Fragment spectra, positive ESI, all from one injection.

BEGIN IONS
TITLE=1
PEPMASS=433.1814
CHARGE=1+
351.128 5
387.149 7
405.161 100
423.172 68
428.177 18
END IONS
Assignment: No annotation. Elutes at 1484 s.

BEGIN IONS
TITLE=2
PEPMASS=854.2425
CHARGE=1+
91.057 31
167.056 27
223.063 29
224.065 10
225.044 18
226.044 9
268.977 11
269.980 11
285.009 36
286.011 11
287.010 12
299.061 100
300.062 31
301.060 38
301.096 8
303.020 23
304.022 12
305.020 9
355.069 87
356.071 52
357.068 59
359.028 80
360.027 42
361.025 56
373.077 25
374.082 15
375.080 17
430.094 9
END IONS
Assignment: No annotation. Elutes at 1476 s.

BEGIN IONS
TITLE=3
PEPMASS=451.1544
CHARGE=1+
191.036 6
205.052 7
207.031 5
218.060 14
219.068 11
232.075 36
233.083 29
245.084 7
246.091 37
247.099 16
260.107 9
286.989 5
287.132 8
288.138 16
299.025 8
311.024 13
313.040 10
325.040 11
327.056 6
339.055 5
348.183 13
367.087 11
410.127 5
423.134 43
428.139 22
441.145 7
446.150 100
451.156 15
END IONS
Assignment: Unassigned. Elutes at 1482 s.

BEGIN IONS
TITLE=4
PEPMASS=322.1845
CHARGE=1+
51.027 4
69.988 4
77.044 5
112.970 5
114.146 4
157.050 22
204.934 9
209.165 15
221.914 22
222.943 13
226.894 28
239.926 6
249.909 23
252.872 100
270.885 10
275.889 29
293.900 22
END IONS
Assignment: Unknown. Elutes at 1506 s.

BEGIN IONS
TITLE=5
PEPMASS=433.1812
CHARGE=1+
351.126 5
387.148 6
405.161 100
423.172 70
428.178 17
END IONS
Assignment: No annotation. Elutes at 1485 s.

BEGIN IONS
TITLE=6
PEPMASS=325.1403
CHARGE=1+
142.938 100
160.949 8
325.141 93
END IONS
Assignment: Not annotated. Elutes at 1462 s.

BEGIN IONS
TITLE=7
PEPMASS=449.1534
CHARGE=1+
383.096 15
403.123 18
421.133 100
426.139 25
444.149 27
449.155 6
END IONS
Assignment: No annotation. Elutes at 1491 s.

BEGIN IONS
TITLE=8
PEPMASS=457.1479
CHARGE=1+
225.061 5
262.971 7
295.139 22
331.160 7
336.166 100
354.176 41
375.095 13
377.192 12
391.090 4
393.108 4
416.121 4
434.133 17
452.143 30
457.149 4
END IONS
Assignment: Unknown. Elutes at 1486 s.

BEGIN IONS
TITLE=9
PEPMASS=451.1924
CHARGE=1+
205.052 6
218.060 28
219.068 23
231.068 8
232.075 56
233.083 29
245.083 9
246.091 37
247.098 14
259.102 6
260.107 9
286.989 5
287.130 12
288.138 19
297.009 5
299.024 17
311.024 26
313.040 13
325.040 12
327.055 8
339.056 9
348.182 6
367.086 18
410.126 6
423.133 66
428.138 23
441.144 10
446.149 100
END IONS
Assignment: Unassigned. Elutes at 1484 s.

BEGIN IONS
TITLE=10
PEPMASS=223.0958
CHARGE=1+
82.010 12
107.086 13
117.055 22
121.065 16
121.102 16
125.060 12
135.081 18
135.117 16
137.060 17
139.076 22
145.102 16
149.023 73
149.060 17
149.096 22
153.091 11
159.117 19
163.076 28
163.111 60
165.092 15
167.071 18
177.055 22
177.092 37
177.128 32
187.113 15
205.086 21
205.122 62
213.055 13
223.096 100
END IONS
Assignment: Likely formula C12H14O4 ([M+H]+, ion C12H15O4+). Estimated probability 0.96. Elutes at 1565 s.
Peaks: 107.086 = C8H11+ (C4H4O4 lost); 117.055 = C5H9O3+ (C7H6O lost); 121.065 = C8H9O+ (C4H6O3 lost); 121.102 = C9H13+ (C3H2O4 lost); 125.060 = C7H9O2+ (C5H6O2 lost); 135.117 = C10H15+ (C2O4 lost); 137.060 = C8H9O2+ (C4H6O2 lost); 139.076 = C8H11O2+ (C4H4O2 lost); 145.102 = C11H13+ (CH2O4 lost); 149.023 = C8H5O3+ (C4H10O lost); 149.060 = C9H9O2+ (C3H6O2 lost); 149.096 = C10H13O+ (C2H2O3 lost); 153.091 = C9H13O2+ (C3H2O2 lost); 163.076 = C10H11O2+ (C2H4O2 lost); 165.092 = C10H13O2+ (C2H2O2 lost); 177.092 = C11H13O2+ (CH2O2 lost); 205.086 = C12H13O3+ (H2O lost); 223.096 = C12H15O4+ (precursor)
Possible structures for C12H14O4 [M+H]+ (probability): Diethyl phthalate, CCOC(=O)c1ccccc1C(=O)OCC (0.18); Monobutyl phthalate, CCCCOC(=O)c1ccccc1C(=O)O (0.06); not listed (0.76)

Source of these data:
Source given for the study: environmental samples
MS platform: LTQ Orbitrap Elite
Study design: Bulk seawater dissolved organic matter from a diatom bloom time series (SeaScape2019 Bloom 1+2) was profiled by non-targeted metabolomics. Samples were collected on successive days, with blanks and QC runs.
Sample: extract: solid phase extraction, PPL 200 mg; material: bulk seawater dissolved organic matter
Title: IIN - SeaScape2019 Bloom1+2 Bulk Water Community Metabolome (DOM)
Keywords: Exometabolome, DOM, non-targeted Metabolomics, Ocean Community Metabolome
